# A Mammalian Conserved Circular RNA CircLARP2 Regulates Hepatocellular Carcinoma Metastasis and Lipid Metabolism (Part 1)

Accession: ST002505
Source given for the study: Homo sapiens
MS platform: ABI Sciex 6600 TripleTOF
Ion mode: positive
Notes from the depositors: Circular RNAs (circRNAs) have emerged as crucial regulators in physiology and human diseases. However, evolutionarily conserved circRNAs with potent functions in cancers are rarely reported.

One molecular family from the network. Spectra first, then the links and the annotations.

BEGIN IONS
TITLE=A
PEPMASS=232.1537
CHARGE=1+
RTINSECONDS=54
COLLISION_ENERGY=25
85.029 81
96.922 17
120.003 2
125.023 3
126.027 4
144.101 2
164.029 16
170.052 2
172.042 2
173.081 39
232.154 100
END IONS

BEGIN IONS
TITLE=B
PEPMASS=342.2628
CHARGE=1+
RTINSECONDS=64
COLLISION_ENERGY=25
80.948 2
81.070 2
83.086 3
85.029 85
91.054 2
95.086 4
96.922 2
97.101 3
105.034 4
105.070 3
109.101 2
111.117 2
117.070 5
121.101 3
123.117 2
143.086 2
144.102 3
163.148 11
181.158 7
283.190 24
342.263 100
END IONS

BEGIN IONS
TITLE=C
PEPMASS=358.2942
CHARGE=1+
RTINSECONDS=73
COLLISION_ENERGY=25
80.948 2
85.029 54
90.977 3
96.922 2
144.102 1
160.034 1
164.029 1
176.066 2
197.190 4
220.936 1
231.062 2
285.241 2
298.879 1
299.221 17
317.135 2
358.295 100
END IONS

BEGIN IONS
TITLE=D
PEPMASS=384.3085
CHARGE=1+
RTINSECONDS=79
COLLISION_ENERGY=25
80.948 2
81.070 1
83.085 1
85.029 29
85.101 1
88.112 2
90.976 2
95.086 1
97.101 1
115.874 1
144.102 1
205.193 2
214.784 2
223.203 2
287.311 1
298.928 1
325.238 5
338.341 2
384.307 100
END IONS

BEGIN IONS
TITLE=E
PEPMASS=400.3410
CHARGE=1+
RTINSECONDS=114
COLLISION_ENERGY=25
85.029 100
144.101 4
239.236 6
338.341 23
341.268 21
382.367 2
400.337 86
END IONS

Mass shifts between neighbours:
E vs D: delta m/z 16.033, +CH4
D vs C: delta m/z 26.014, +C2H2
D vs B: delta m/z 42.046, +C3H6
C vs A: delta m/z 126.140, +C9H18

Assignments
E: [M+H]+ of CAR 16:0, C23H45NO4 (rule-based lipid annotation).
D: Level 3: CAR 15:1 | C22H41NO4 | [M+H]+.
C: acylcarnitine; CAR 13:0; C20H39NO4; [M+H]+.
B: Level 3: CAR 12:1 | C19H35NO4 | [M+H]+.
A: Level 3: CAR 4:0 | C11H21NO4 | [M+H]+.
